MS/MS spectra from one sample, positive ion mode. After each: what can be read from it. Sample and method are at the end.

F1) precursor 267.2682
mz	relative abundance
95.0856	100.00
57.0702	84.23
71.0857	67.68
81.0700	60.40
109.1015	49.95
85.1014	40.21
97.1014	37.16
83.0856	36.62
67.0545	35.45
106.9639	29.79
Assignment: Composition C18H35O+; not identified further. Likely class: Fatty Acyls. (p = 1.00). tR 16.7 min. Collision energy 32.
Annotated peaks: 57.0702 C4H9+; 67.0545 C5H7+; 71.0857 C5H11+; 81.0700 C6H9+; 83.0856 C6H11+; 85.1014 C6H13+; 95.0856 C7H11+; 97.1014 C7H13+; 109.1015 C8H13+

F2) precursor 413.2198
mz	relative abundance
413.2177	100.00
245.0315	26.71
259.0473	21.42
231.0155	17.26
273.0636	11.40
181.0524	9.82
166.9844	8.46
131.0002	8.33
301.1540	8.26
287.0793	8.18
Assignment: Unknown. tR 16.4 min. Collision energy 32.

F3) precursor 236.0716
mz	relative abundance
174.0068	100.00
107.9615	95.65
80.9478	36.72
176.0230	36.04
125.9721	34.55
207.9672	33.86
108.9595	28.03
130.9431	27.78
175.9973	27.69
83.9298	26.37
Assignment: Unassigned. tR 17.0 min. Collision energy 32.

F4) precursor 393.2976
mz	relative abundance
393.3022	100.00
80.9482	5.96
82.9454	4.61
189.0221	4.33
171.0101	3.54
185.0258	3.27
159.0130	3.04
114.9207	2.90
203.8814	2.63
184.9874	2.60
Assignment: Unassigned. tR 16.8 min. Collision energy 32.

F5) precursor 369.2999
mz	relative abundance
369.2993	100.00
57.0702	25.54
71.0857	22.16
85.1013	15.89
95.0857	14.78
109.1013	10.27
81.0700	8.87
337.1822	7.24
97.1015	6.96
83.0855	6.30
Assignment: Composition C22H41O4+; not identified further. (p = 0.97). tR 16.7 min. Collision energy 32.
Annotated peaks: 57.0702 C4H9+; 71.0857 C5H11+; 81.0700 C6H9+; 83.0855 C6H11+; 85.1013 C6H13+; 95.0857 C7H11+; 97.1015 C7H13+; 109.1013 C8H13+; 369.2993 C22H41O4+ (precursor)

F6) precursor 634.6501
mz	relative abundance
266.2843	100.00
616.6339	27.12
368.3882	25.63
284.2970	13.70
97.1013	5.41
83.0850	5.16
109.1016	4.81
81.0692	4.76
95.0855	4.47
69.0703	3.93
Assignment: Composition C42H84NO2+; not identified further. (p = 1.00). tR 16.8 min. Collision energy 32.
Annotated peaks: 81.0692 C6H9+; 83.0850 C6H11+; 95.0855 C7H11+; 97.1013 C7H13+; 109.1016 C8H13+; 266.2843 C18H36N+; 368.3882 C24H50NO+

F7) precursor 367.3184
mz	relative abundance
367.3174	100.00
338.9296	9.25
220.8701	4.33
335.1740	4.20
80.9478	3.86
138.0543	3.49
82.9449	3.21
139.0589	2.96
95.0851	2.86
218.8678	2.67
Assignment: No confident match or formula. tR 17.0 min. Collision energy 32.

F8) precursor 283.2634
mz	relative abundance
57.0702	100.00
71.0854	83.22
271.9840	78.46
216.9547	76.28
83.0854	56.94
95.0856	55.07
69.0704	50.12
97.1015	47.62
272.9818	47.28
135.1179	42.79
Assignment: Composition C18H35O2+; not identified further. (p = 1.00). tR 16.4 min. Collision energy 32.
Annotated peaks: 57.0702 C4H9+; 69.0704 C5H9+; 71.0854 C5H11+; 83.0854 C6H11+; 95.0856 C7H11+; 97.1015 C7H13+; 135.1179 C10H15+

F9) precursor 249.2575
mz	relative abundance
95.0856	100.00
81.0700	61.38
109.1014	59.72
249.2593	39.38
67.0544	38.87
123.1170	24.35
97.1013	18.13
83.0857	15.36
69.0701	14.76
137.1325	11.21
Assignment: Composition C18H33+; not identified further. (p = 1.00). tR 16.7 min. Collision energy 32.
Annotated peaks: 67.0544 C5H7+; 69.0701 C5H9+; 81.0700 C6H9+; 83.0857 C6H11+; 95.0856 C7H11+; 97.1013 C7H13+; 109.1014 C8H13+; 123.1170 C9H15+; 137.1325 C10H17+; 249.2593 C18H33+ (precursor)

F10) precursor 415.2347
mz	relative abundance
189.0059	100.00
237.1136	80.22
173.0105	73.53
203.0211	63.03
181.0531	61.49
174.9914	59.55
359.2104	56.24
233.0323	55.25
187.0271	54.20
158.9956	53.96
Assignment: Unknown. tR 16.7 min. Collision energy 32.

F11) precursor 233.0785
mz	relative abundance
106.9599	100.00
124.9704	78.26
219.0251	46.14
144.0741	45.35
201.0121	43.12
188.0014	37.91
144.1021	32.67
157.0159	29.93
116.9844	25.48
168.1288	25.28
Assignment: No confident match or formula. tR 16.7 min. Collision energy 32.

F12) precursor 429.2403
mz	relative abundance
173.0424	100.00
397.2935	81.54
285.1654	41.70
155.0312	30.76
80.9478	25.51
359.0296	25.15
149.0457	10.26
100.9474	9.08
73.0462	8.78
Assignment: Unassigned. tR 16.9 min. Collision energy 32.

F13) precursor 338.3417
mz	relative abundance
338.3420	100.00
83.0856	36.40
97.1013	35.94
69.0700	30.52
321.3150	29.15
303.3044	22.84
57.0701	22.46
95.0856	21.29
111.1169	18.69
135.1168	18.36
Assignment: Composition C22H44NO+; not identified further. Likely class: Fatty Acyls. May be an in-source fragment. (p = 1.00). tR 17.1 min. Collision energy 32.
Annotated peaks: 57.0701 C4H9+; 69.0700 C5H9+; 83.0856 C6H11+; 95.0856 C7H11+; 97.1013 C7H13+; 111.1169 C8H15+; 135.1168 C10H15+; 303.3044 C22H39+; 321.3150 C22H41O+; 338.3420 C22H44NO+ (precursor)

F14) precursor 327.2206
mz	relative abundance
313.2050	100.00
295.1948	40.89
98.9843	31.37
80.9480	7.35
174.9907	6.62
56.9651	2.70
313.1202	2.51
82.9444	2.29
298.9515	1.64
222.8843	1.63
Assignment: Not annotated. tR 16.6 min. Collision energy 32.

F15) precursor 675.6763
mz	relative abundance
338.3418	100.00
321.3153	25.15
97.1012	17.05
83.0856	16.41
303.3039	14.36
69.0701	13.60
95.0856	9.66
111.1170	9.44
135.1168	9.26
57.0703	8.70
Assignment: Composition C44H87N2O2+; not identified further. Likely class: Fatty Acyls. (p = 0.99). tR 17.1 min. Collision energy 32.
Annotated peaks: 57.0703 C4H9+; 69.0701 C5H9+; 83.0856 C6H11+; 95.0856 C7H11+; 97.1012 C7H13+; 111.1170 C8H15+; 135.1168 C10H15+; 303.3039 C22H39+; 321.3153 C22H41O+; 338.3418 C22H44NO+

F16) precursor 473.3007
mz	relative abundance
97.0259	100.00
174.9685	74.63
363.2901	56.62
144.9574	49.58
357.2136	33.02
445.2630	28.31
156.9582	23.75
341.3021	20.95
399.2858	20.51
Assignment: No confident match or formula. tR 16.7 min. Collision energy 32.

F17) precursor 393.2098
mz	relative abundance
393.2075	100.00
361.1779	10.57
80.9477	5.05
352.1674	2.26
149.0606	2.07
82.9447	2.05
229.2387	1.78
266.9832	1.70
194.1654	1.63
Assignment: Unassigned. tR 16.6 min. Collision energy 32.

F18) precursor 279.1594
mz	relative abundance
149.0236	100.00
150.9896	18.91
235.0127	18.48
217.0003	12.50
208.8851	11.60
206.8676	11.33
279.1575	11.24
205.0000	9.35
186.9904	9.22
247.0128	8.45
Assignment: Composition C16H23O4+; not identified further. Likely class: Benzene and substituted derivatives. (p = 0.99). tR 16.9 min. Collision energy 32.
Ranked candidates for C16H22O4 [M+H]+: Octyl hydrogen phthalate, CCCCCCCCOC(=O)c1ccccc1C(=O)O, p=11%; Diisobutyl phthalate, CC(C)COC(=O)c1ccccc1C(=O)OCC(C)C, p=8%; MEHP, CCCCC(CC)COC(=O)c1ccccc1C(=O)O, p=7%; Dibutyl phthalate, CCCCOC(=O)c1ccccc1C(=O)OCCCC, p=5%; other, p=69%
Annotated peaks: 149.0236 C8H5O3+; 279.1575 C16H23O4+ (precursor)

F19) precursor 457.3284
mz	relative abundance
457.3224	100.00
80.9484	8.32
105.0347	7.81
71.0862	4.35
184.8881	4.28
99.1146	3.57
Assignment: Not annotated. tR 16.9 min. Collision energy 32.

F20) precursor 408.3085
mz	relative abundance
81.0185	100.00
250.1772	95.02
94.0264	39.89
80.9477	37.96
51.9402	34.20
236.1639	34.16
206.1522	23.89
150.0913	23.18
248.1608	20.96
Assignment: No annotation. tR 16.6 min. Collision energy 32.

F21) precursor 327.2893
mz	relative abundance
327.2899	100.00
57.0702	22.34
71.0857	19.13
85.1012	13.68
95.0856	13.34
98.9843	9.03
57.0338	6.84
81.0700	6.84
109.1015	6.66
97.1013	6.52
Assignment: Composition C20H39O3+; not identified further. Likely class: Glycerolipids. (p = 1.00). tR 16.5 min. Collision energy 32.
Annotated peaks: 57.0338 C3H5O+; 57.0702 C4H9+; 71.0857 C5H11+; 81.0700 C6H9+; 85.1012 C6H13+; 95.0856 C7H11+; 97.1013 C7H13+; 109.1015 C8H13+; 327.2899 C20H39O3+ (precursor)

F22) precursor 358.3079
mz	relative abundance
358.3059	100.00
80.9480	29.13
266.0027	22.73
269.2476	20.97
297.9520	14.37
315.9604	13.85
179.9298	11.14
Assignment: Not annotated. tR 16.9 min. Collision energy 32.

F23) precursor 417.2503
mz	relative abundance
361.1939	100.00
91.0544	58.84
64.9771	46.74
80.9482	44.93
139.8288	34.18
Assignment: No annotation. tR 17.0 min. Collision energy 32.

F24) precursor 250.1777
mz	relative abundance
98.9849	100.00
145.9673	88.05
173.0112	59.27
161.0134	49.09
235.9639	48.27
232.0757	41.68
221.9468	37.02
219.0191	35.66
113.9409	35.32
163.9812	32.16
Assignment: Not annotated. tR 16.5 min. Collision energy 32.

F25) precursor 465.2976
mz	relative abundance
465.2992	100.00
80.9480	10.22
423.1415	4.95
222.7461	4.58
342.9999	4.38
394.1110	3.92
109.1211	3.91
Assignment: Unknown. tR 16.8 min. Collision energy 32.

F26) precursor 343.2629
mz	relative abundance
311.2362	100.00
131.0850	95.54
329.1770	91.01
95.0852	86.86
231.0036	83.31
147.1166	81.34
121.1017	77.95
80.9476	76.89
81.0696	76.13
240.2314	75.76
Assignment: Composition C23H35O2+; not identified further. (p = 0.90). tR 16.9 min. Collision energy 32.
Annotated peaks: 81.0696 C6H9+; 95.0852 C7H11+; 121.1017 C9H13+; 131.0850 C10H11+; 147.1166 C11H15+; 311.2362 C22H31O+

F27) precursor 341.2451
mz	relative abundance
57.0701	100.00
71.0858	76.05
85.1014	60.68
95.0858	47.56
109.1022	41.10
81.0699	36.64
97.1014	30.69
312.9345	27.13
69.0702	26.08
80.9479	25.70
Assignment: Composition C21H34NaO2+; not identified further. This ion alone may not settle the call. (p = 0.94). tR 16.9 min. Collision energy 32.
Annotated peaks: 57.0701 C4H9+; 69.0702 C5H9+; 71.0858 C5H11+; 81.0699 C6H9+; 85.1014 C6H13+; 95.0858 C7H11+; 97.1014 C7H13+; 109.1022 C8H13+

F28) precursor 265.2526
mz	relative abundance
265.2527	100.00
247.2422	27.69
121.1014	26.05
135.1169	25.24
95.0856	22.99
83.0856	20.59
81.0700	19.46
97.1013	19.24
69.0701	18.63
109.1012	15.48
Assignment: Composition C18H33O+; not identified further. Likely class: Fatty Acyls. (p = 1.00). tR 16.4 min. Collision energy 32.
Annotated peaks: 69.0701 C5H9+; 81.0700 C6H9+; 83.0856 C6H11+; 95.0856 C7H11+; 97.1013 C7H13+; 109.1012 C8H13+; 121.1014 C9H13+; 135.1169 C10H15+; 247.2422 C18H31+; 265.2527 C18H33O+ (precursor)

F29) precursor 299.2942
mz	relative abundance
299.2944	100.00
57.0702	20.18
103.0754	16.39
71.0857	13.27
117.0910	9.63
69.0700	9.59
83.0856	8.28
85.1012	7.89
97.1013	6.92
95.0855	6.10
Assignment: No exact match. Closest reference: Methyl hexadecanoate, CCCCCCCCCCCCCCCC(=O)OC ([M+H]+ 271.2632), shifted by +28.0313 (+C2H4). Likely C19H38O2, observed as [M+H]+. Most simply C2H4 more (chain two carbons longer, or two methyls), position undetermined. The formula is firmer than the structure. tR 16.7 min. Collision energy 32.
Annotated peaks: 57.0702 C4H9+; 69.0700 C5H9+; 71.0857 C5H11+; 83.0856 C6H11+; 85.1012 C6H13+; 95.0855 C7H11+; 97.1013 C7H13+; 103.0754 C5H11O2+; 117.0910 C6H13O2+; 299.2944 C19H39O2+ (precursor)

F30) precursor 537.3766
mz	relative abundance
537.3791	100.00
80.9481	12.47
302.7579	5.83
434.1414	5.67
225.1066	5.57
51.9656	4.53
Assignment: Not annotated. tR 17.0 min. Collision energy 32.

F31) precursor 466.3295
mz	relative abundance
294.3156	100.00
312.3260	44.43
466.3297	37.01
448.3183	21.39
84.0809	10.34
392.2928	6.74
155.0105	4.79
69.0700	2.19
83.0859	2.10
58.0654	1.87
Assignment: C23H49NO6P+; most likely C23H48NO6P as [M+H]+. No structure assigned. Likely class: Glycerophospholipids. (p = 0.96). tR 16.5 min. Collision energy 32.
Annotated peaks: 84.0809 C5H10N+; 155.0105 C3H8O5P+; 294.3156 C20H40N+; 312.3260 C20H42NO+; 392.2928 C20H43NO4P+; 448.3183 C23H47NO5P+; 466.3297 C23H49NO6P+ (precursor)

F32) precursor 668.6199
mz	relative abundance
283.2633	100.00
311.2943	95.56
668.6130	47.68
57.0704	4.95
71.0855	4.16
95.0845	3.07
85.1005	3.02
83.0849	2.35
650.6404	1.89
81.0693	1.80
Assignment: Best ion formula, uncertain: C41H82NO5+. tR 16.4 min. Collision energy 32.
Annotated peaks: 57.0704 C4H9+; 71.0855 C5H11+; 283.2633 C18H35O2+; 311.2943 C20H39O2+; 668.6130 C41H82NO5+ (precursor)

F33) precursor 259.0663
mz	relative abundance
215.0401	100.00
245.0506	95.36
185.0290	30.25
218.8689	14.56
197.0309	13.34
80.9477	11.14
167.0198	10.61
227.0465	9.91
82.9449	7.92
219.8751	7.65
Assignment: No confident match or formula. tR 16.5 min. Collision energy 32.

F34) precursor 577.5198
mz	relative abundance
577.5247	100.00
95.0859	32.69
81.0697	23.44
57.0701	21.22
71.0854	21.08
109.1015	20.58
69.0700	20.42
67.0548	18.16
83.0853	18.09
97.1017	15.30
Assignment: C37H70O5, seen as [M+H-H2O]+: DG 34:1. (diacylglycerol). tR 16.5 min. Collision energy 32.
Annotated peaks: 57.0701 C4H9+; 67.0548 C5H7+; 69.0700 C5H9+; 71.0854 C5H11+; 81.0697 C6H9+; 83.0853 C6H11+; 95.0859 C7H11+; 97.1017 C7H13+; 109.1015 C8H13+; 577.5247 C37H69O4+ (precursor)

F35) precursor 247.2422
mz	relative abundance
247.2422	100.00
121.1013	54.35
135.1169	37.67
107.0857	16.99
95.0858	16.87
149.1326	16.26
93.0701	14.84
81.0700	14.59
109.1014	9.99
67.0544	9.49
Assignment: Composition C18H31+; not identified further. (p = 1.00). tR 16.4 min. Collision energy 32.
Annotated peaks: 67.0544 C5H7+; 81.0700 C6H9+; 93.0701 C7H9+; 95.0858 C7H11+; 107.0857 C8H11+; 109.1014 C8H13+; 121.1013 C9H13+; 135.1169 C10H15+; 149.1326 C11H17+; 247.2422 C18H31+ (precursor)

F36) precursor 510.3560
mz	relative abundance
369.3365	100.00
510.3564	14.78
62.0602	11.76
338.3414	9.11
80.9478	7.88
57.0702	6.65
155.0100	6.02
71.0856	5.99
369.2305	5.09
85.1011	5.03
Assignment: LPE 20:0, C25H52NO7P, [M+H]+; lysophosphatidylethanolamine by its class-specific fragments. tR 16.7 min. Collision energy 32.
Annotated peaks: 57.0702 C4H9+; 62.0602 C2H8NO+; 71.0856 C5H11+; 85.1011 C6H13+; 155.0100 C3H8O5P+; 338.3414 C22H44NO+; 369.3365 C23H45O3+; 510.3564 C25H53NO7P+ (precursor)

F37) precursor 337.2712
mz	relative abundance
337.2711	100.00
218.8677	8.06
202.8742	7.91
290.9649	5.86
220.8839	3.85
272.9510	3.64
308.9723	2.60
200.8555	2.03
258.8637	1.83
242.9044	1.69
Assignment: No confident match or formula. tR 16.5 min. Collision energy 32.

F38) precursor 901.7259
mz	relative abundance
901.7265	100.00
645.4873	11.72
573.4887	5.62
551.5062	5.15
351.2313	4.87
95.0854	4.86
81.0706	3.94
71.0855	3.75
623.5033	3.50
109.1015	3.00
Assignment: C57H98NaO6+; most likely C57H98O6 as [M+Na]+. No structure assigned. Likely class: Glycerolipids. (p = 0.96). tR 17.0 min. Collision energy 32.
Annotated peaks: 71.0855 C5H11+; 81.0706 C6H9+; 95.0854 C7H11+; 109.1015 C8H13+; 351.2313 C24H31O2+; 573.4887 C37H65O4+; 645.4873 C41H66NaO4+; 901.7265 C57H98NaO6+ (precursor)

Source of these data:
Source: Homo sapiens
Acquired on: Thermo Q Exactive HF-X Orbitrap
This injection: material: seminal plasma; clinical group: low semen quality; birth outcome: Not-live birth; chromatography: Reversed phase; Acquity UPLC HSS T3 C18 (100 x 2.1mm, 1.8um); seminal quality: LSQ
Project: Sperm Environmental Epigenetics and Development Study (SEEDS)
